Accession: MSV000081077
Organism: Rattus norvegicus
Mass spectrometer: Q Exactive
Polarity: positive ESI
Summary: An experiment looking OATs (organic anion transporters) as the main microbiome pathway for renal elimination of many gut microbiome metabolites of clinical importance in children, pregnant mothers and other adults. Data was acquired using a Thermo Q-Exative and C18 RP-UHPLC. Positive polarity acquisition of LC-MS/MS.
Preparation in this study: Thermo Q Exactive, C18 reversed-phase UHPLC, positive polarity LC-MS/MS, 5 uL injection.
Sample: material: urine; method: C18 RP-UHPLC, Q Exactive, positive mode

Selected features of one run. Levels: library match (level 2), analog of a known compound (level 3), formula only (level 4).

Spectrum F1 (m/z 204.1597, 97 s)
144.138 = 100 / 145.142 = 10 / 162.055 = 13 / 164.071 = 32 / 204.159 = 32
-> Likely formula C10H21NO3 ([M+H]+, ion C10H22NO3+).
Fragment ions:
  144.138 C8H18NO+
  204.159 C10H22NO3+ (precursor)

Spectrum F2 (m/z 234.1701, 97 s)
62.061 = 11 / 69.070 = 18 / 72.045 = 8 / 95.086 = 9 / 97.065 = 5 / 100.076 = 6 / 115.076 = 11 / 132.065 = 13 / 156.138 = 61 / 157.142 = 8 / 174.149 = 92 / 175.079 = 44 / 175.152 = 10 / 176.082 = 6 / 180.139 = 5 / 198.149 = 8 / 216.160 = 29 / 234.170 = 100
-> Likely formula C11H23NO4 ([M+H]+, ion C11H24NO4+).
Fragment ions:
  62.061 C2H8NO+
  69.070 C5H9+
  72.045 C3H6NO+
  95.086 C7H11+
  97.065 C6H9O+
  100.076 C5H10NO+
  115.076 C6H11O2+
  132.065 C5H10NO3+
  156.138 C9H18NO+
  174.149 C9H20NO2+
  180.139 C11H18NO+
  198.149 C11H20NO2+
  216.160 C11H22NO3+
  234.170 C11H24NO4+ (precursor)

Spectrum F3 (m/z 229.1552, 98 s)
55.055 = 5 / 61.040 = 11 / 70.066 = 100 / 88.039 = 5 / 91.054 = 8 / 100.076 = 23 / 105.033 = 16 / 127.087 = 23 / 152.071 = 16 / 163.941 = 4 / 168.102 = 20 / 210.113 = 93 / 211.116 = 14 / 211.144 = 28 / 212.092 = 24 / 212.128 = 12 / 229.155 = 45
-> Likely formula C11H20N2O3 ([M+H]+, ion C11H21N2O3+).
Fragment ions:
  55.055 C4H7+
  70.066 C4H8N+
  88.039 C3H6NO2+
  91.054 C7H7+
  100.076 C5H10NO+
  105.033 C7H5O+
  127.087 C6H11N2O+
  152.071 C8H10NO2+
  168.102 C9H14NO2+
  211.144 C11H19N2O2+
  212.128 C11H18NO3+
  229.155 C11H21N2O3+ (precursor)

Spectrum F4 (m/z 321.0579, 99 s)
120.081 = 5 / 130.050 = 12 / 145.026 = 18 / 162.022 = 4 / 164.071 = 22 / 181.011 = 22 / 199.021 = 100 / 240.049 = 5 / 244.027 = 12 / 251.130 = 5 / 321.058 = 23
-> Likely formula C13H14O8 ([M+Na]+, ion C13H14NaO8+). Likely class: Organooxygen compounds.
Fragment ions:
  145.026 C7H6NaO2+
  181.011 C6H6NaO5+
  199.021 C6H8NaO6+
  321.058 C13H14NaO8+ (precursor)
Candidates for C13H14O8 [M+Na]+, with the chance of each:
  Benzoyl glucuronide, O=C(OC1OC(C(=O)O)C(O)C(O)C1O)c1ccccc1: 37%
  none of these: 63%

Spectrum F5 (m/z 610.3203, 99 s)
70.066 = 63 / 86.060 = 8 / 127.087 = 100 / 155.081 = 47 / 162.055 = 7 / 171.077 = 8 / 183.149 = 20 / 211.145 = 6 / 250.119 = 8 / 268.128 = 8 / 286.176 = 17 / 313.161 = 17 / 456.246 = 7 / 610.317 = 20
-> Likely formula C27H43N7O9 ([M+H]+, ion C27H44N7O9+).
Fragment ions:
  70.066 C4H8N+
  86.060 C4H8NO+
  127.087 C6H11N2O+
  155.081 C7H11N2O2+
  162.055 C9H8NO2+
  171.077 C7H11N2O3+
  183.149 C10H19N2O+
  211.145 C11H19N2O2+
  250.119 C12H16N3O3+
  286.176 C13H24N3O4+
  456.246 C20H34N5O7+
  610.317 C27H44N7O9+ (precursor)
Candidates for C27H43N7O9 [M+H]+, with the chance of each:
  CC(C)CC(NC(=O)C1CCCN1C(=O)CNC(=O)C1CC(O)CN1C(=O)C1CCCN1C(=O)CN)C(=O)NCC(=O)O (in silico): 18%
  none of these: 82%

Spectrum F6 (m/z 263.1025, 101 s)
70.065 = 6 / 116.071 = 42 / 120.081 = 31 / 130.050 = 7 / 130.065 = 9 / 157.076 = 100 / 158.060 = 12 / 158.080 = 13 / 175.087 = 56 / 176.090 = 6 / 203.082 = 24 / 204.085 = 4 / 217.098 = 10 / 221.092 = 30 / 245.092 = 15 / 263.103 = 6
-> Composition C13H15N2O4+; not identified further. Likely class: Indoles and derivatives.
Fragment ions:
  70.065 C4H8N+
  116.071 C5H10NO2+
  120.081 C8H10N+
  130.050 C5H8NO3+
  130.065 C9H8N+
  157.076 C10H9N2+
  158.060 C10H8NO+
  175.087 C10H11N2O+
  203.082 C11H11N2O2+
  217.098 C12H13N2O2+
  221.092 C11H13N2O3+
  245.092 C13H13N2O3+
  263.103 C13H15N2O4+ (precursor)

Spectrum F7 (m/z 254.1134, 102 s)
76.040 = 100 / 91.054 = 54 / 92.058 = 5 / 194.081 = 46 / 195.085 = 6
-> The ion is best explained as C11H16N3O4+.
Fragment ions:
  76.040 C2H6NO2+
  91.054 C7H7+
  194.081 C10H12NO3+

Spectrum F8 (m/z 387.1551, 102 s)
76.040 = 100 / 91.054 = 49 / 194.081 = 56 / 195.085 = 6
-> Composition C20H23N2O6+; not identified further. Likely class: Carboxylic acids and derivatives.
Fragment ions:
  76.040 C2H6NO2+
  91.054 C7H7+
  194.081 C10H12NO3+

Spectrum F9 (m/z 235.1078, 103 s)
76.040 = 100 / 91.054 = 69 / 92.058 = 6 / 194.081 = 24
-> Composition C12H15N2O3+; not identified further. Likely class: Carboxylic acids and derivatives.
Fragment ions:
  76.040 C2H6NO2+
  91.054 C7H7+
  194.081 C10H12NO3+

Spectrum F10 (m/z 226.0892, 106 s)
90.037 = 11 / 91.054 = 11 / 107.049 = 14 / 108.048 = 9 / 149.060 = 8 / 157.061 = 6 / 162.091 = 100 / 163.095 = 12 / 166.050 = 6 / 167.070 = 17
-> Likely formula C11H15NO2S ([M+H]+, ion C11H16NO2S+). Likely class: Benzene and substituted derivatives.
Fragment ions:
  90.037 C3H8NS+
  91.054 C7H7+
  107.049 C7H7O+
  108.048 C3H10NOS+
  149.060 C9H9O2+
  162.091 C10H12NO+

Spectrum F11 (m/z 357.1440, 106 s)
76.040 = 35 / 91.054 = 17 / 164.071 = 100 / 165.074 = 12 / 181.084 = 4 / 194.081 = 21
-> Composition C19H21N2O5+; not identified further.
Fragment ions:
  76.040 C2H6NO2+
  91.054 C7H7+
  164.071 C9H10NO2+
  194.081 C10H12NO3+

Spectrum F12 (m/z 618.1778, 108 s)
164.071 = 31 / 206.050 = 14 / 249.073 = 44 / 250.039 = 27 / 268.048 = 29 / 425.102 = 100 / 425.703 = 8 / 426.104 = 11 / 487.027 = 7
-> No confident match or formula.

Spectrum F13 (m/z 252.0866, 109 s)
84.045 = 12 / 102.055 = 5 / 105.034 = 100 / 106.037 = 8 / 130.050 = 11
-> [M+H]+ of 2-(phenylcarbonylamino)pentanedioic acid (C12H13NO5); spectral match. O=C(O)C(CCC(=O)O)NC(=O)c1ccccc1.
Fragment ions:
  84.045 C4H6NO+
  102.055 C4H8NO2+
  105.034 C7H5O+ benzoyl
  130.050 C5H8NO3+

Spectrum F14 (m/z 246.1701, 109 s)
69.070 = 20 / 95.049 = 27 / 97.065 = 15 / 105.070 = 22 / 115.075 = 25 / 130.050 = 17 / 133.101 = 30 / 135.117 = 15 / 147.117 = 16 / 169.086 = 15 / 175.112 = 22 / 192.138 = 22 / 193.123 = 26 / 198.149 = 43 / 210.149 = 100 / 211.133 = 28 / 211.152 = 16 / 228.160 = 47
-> Composition C12H24NO4+; not identified further.
Fragment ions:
  69.070 C5H9+
  95.049 C6H7O+
  97.065 C6H9O+
  105.070 C8H9+
  115.075 C6H11O2+
  130.050 C5H8NO3+
  133.101 C10H13+
  135.117 C10H15+
  147.117 C11H15+
  169.086 C9H13O3+
  175.112 C12H15O+
  192.138 C12H18NO+
  193.123 C12H17O2+
  198.149 C11H20NO2+
  210.149 C12H20NO2+
  211.133 C12H19O3+
  228.160 C12H22NO3+

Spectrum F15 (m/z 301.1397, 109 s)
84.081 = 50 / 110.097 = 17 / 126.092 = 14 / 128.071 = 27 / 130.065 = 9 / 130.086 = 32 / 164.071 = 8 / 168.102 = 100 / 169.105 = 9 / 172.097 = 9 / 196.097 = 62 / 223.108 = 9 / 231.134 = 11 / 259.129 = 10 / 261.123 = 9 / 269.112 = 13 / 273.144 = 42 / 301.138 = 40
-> Composition C13H21N2O6+; not identified further.
Fragment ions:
  84.081 C5H10N+
  110.097 C7H12N+
  126.092 C7H12NO+
  128.071 C6H10NO2+
  130.065 C9H8N+
  130.086 C6H12NO2+
  164.071 C9H10NO2+
  168.102 C9H14NO2+
  172.097 C8H14NO3+
  196.097 C10H14NO3+
  223.108 C11H15N2O3+
  231.134 C10H19N2O4+
  259.129 C11H19N2O5+
  269.112 C12H17N2O5+
  273.144 C12H21N2O5+
  301.138 C13H21N2O6+ (precursor)

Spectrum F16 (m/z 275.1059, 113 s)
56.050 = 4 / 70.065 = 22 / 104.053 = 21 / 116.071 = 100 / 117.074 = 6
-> Likely formula C11H18N2O4S ([M+H]+, ion C11H19N2O4S+). Likely class: Carboxylic acids and derivatives.
Fragment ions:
  56.050 C3H6N+
  70.065 C4H8N+
  104.053 C4H10NS+
  116.071 C5H10NO2+
Candidates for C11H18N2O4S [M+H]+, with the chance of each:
  CSCCC(NC=O)C(=O)N1CCCC1C(=O)O (in silico): 23%
  none of these: 77%

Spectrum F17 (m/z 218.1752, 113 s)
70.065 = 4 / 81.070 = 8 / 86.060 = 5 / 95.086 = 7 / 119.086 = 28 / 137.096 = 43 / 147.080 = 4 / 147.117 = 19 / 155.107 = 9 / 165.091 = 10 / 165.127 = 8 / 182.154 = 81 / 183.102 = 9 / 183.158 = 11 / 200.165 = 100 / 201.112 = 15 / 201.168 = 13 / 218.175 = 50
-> Likely formula C11H23NO3 ([M+H]+, ion C11H24NO3+).
Fragment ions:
  70.065 C4H8N+
  81.070 C6H9+
  86.060 C4H8NO+
  95.086 C7H11+
  119.086 C9H11+
  137.096 C9H13O+
  147.117 C11H15+
  155.107 C9H15O2+
  165.127 C11H17O+
  182.154 C11H20NO+
  200.165 C11H22NO2+
  218.175 C11H24NO3+ (precursor)

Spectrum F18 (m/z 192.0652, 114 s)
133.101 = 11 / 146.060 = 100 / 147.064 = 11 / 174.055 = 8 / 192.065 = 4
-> Composition C10H10NO3+; not identified further.
Fragment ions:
  146.060 C9H8NO+
  174.055 C10H8NO2+
  192.065 C10H10NO3+ (precursor)

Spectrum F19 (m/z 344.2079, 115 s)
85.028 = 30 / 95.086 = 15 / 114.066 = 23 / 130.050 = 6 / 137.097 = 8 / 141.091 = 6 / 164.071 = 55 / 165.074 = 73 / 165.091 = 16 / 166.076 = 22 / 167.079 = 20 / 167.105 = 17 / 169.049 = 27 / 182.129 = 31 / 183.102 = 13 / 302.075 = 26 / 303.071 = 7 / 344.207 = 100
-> [M+H]+ of CAR 10:2;O2, C17H29NO6 (rule-based lipid annotation).
Fragment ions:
  85.028 C4H5O2+
  95.086 C7H11+
  130.050 C5H8NO3+
  137.097 C9H13O+
  141.091 C8H13O2+
  164.071 C9H10NO2+
  165.091 C10H13O2+
  169.049 C8H9O4+
  183.102 C10H15O3+
  344.207 C17H30NO6+ (precursor)

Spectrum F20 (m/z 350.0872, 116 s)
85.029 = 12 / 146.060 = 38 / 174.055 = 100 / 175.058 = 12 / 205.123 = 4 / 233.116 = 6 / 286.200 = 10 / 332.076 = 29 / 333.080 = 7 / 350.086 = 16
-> Likely formula C16H15NO8 ([M+H]+, ion C16H16NO8+).
Fragment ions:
  85.029 C4H5O2+
  146.060 C9H8NO+
  174.055 C10H8NO2+
  332.076 C16H14NO7+
  350.086 C16H16NO8+ (precursor)

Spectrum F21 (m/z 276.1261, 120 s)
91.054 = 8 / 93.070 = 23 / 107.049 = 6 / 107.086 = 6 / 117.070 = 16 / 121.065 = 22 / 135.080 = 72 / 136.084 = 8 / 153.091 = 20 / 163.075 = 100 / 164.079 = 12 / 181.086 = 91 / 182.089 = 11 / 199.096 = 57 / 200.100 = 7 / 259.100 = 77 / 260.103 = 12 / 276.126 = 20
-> Likely formula C12H18O4S ([M+NH4]+, ion C12H22NO4S+).
Fragment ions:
  91.054 C7H7+
  93.070 C7H9+
  107.049 C7H7O+
  107.086 C8H11+
  117.070 C9H9+
  121.065 C8H9O+
  135.080 C9H11O+
  153.091 C9H13O2+
  163.075 C10H11O2+
  181.086 C10H13O3+
  199.096 C10H15O4+
  259.100 C12H19O4S+
  276.126 C12H22NO4S+ (precursor)

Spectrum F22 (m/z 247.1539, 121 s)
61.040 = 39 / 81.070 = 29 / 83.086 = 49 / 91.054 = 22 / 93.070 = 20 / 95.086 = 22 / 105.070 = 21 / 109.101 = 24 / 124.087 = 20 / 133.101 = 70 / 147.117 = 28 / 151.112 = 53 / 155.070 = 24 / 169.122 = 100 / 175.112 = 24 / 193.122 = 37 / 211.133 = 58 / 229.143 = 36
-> Likely formula C12H22O5 ([M+H]+, ion C12H23O5+).
Fragment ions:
  81.070 C6H9+
  83.086 C6H11+
  91.054 C7H7+
  93.070 C7H9+
  95.086 C7H11+
  105.070 C8H9+
  109.101 C8H13+
  133.101 C10H13+
  147.117 C11H15+
  151.112 C10H15O+
  169.122 C10H17O2+
  175.112 C12H15O+
  193.122 C12H17O2+
  211.133 C12H19O3+
  229.143 C12H21O4+

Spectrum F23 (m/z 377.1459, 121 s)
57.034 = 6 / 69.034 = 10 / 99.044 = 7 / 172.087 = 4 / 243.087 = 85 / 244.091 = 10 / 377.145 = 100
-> C17H20N4O6, seen as [M+H]+. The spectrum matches Riboflavin, Cc1cc2nc3c(=O)[nH]c(=O)nc-3n(CC(O)C(O)C(O)CO)c2cc1C (MSI level 2).
Fragment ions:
  57.034 C3H5O+
  69.034 C4H5O+
  99.044 C5H7O2+
  172.087 C10H10N3+
  377.145 C17H21N4O6+ (precursor)

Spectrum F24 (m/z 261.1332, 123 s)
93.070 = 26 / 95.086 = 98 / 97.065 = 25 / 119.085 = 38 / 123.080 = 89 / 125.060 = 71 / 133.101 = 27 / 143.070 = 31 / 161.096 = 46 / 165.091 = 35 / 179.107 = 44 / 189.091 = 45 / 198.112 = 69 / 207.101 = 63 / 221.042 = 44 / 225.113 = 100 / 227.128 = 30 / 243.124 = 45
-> Tentative composition C12H21O6+.
Fragment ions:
  93.070 C7H9+
  95.086 C7H11+
  97.065 C6H9O+
  119.085 C9H11+
  123.080 C8H11O+
  125.060 C7H9O2+
  133.101 C10H13+
  143.070 C7H11O3+
  161.096 C11H13O+
  165.091 C10H13O2+
  179.107 C11H15O2+
  189.091 C12H13O2+
  207.101 C12H15O3+
  225.113 C12H17O4+
  243.124 C12H19O5+

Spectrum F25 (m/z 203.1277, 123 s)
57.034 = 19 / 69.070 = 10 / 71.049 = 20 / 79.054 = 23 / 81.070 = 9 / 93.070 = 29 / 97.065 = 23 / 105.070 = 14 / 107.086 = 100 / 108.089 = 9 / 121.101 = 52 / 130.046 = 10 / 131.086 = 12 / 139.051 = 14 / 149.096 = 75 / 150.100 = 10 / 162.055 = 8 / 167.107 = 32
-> Likely formula C10H18O4 ([M+H]+, ion C10H19O4+).
Fragment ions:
  57.034 C3H5O+
  69.070 C5H9+
  71.049 C4H7O+
  79.054 C6H7+
  81.070 C6H9+
  93.070 C7H9+
  97.065 C6H9O+
  105.070 C8H9+
  107.086 C8H11+
  121.101 C9H13+
  131.086 C10H11+
  149.096 C10H13O+
  167.107 C10H15O2+

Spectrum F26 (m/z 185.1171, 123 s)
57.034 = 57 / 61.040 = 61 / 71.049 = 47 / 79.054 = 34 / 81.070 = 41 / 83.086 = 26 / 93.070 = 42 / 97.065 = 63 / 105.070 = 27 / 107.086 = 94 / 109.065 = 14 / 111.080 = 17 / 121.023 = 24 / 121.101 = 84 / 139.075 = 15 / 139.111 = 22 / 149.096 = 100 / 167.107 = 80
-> Likely formula C10H16O3 ([M+H]+, ion C10H17O3+).
Fragment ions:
  57.034 C3H5O+
  71.049 C4H7O+
  79.054 C6H7+
  81.070 C6H9+
  83.086 C6H11+
  93.070 C7H9+
  97.065 C6H9O+
  105.070 C8H9+
  107.086 C8H11+
  109.065 C7H9O+
  111.080 C7H11O+
  121.101 C9H13+
  139.075 C8H11O2+
  139.111 C9H15O+
  149.096 C10H13O+
  167.107 C10H15O2+

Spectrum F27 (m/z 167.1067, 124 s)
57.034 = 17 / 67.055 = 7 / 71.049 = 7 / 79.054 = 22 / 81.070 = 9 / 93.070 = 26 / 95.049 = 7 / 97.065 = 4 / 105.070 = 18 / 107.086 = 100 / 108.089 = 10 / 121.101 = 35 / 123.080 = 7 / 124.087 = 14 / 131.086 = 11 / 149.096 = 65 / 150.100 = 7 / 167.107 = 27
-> Composition C10H15O2+; not identified further. Co-elutes with F25, which gives this ion as a fragment: possibly formed in the source.
Fragment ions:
  57.034 C3H5O+
  67.055 C5H7+
  71.049 C4H7O+
  79.054 C6H7+
  81.070 C6H9+
  93.070 C7H9+
  95.049 C6H7O+
  97.065 C6H9O+
  105.070 C8H9+
  107.086 C8H11+
  121.101 C9H13+
  123.080 C8H11O+
  131.086 C10H11+
  149.096 C10H13O+
  167.107 C10H15O2+ (precursor)

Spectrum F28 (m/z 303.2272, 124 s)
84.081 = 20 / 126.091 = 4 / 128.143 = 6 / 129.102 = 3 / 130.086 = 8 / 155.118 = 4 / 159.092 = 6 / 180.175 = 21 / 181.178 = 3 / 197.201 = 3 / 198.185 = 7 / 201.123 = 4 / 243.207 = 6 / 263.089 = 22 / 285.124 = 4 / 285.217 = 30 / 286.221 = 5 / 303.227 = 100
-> Likely formula C15H30N2O4 ([M+H]+, ion C15H31N2O4+).
Fragment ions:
  84.081 C5H10N+
  126.091 C7H12NO+
  128.143 C8H18N+
  129.102 C6H13N2O+
  130.086 C6H12NO2+
  155.118 C8H15N2O+
  159.092 C10H11N2+
  180.175 C12H22N+
  197.201 C12H25N2+
  198.185 C12H24NO+
  201.123 C9H17N2O3+
  243.207 C13H27N2O2+
  285.217 C15H29N2O3+
  303.227 C15H31N2O4+ (precursor)
Candidates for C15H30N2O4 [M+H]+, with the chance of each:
  CCCCCC(O)CNCCCCC(NC(C)=O)C(=O)O (in silico): 15%
  none of these: 85%

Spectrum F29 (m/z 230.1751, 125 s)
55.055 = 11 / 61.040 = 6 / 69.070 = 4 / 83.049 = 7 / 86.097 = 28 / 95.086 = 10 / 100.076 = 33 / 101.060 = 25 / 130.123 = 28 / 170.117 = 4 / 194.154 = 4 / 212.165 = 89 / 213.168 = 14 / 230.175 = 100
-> Likely formula C12H23NO3 ([M+H]+, ion C12H24NO3+).
Fragment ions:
  55.055 C4H7+
  69.070 C5H9+
  83.049 C5H7O+
  86.097 C5H12N+
  95.086 C7H11+
  100.076 C5H10NO+
  101.060 C5H9O2+
  130.123 C7H16NO+
  170.117 C9H16NO2+
  194.154 C12H20NO+
  212.165 C12H22NO2+
  230.175 C12H24NO3+ (precursor)
